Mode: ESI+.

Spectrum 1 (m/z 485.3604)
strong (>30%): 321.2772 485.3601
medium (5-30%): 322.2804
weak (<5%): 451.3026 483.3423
Unknown. Elutes at 8.1 min.

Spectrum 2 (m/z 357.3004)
strong (>30%): 95.0856 [C7H11+] 97.1011 [C7H13+] 107.0858 [C8H11+] 109.1013 [C8H13+] 121.1010 [C9H13+] 135.1161 [C10H15+] 149.1321 [C11H17+] 247.2412 [C18H31+] 265.2523 [C18H33O+] 339.2896 [C21H39O3+]
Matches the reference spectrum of MG 18:1: C21H40O4, ion [M+H]+. The chain is known only by its carbons and double bonds. Elutes at 8.1 min.

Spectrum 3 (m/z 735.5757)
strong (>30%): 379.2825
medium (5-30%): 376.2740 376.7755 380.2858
Ion formula C42H80NaO8+; adduct and structure open. Class: Glycerolipids. Elutes at 8.1 min.

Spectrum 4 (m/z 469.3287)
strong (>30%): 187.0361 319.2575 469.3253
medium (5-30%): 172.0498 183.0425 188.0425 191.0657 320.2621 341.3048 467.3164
Unknown. Elutes at 8.5 min.

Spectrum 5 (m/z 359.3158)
strong (>30%): 85.1007 [C6H13+] 95.0851 [C7H11+] 109.1016 [C8H13+] 341.3051 [C21H41O3+]
medium (5-30%): 71.0872 81.0705 [C6H9+] 123.1153 137.1296 267.2688 [C18H35O+] 285.2784 [C18H37O2+]
Tentative: MG 18:0 (C21H42O4, [M+H]+). Elutes at 8.6 min.

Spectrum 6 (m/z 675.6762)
strong (>30%): 338.3415 [C22H44NO+]
medium (5-30%): 303.3037 [C22H39+] 321.3147 [C22H41O+] 322.3179 339.3444
weak (<5%): 111.1165 [C8H15+] 135.1162 [C10H15+]
Ion formula C44H87N2O2+; adduct and structure open. Elutes at 9.2 min.

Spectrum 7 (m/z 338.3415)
strong (>30%): 83.0861 [C6H11+] 95.0856 [C7H11+] 97.1011 [C7H13+] 100.0758 [C5H10NO+] 107.0846 [C8H11+] 114.0909 [C6H12NO+] 121.1006 [C9H13+] 135.1157 149.1320 [C11H17+] 338.3413 [C22H44NO+ precursor]
Ion formula C22H44NO+; adduct and structure open. Elutes at 9.3 min.

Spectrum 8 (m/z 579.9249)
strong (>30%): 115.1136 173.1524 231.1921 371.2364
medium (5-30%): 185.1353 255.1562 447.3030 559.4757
Unassigned. Elutes at 9.5 min.

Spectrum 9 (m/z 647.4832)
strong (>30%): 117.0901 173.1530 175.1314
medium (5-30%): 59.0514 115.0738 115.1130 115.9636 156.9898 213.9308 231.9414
No annotation. Elutes at 10.2 min.

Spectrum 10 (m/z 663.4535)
strong (>30%): 439.2054 [C26H32O4P+] 495.2653 [C30H40O4P+] 496.2719 [C30H41O4P+•] 551.3289 [C34H48O4P+] 607.3911 [C38H56O4P+]
medium (5-30%): 440.2068 552.3356 [C34H49O4P+•] 553.3353 608.4050 663.4506 [C42H64O4P+ precursor]
Neutral formula C42H63O4P ([M+H]+); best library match Tris(2,4-di-tert-butylphenyl)phosphate, SMILES CC(C)(C)c1ccc(OP(=O)(Oc2ccc(C(C)(C)C)cc2C(C)(C)C)Oc2ccc(C(C)(C)C)cc2C(C)(C)C)c(C(C)(C)C)c1. Elutes at 11.4 min.

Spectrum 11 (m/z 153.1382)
strong (>30%): 153.1381 [C9H17N2+ precursor]
medium (5-30%): 96.0815 [C6H10N+] 111.0916 [C6H11N2+] 125.1069 [C7H13N2+]
weak (<5%): 98.0854 109.0787 112.0964 116.0591 137.1050
Ion formula C9H17N2+; adduct and structure open. Elutes at 12.2 min.

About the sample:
Organism or sample type: Mus musculus
Mass spectrometer: impact
Study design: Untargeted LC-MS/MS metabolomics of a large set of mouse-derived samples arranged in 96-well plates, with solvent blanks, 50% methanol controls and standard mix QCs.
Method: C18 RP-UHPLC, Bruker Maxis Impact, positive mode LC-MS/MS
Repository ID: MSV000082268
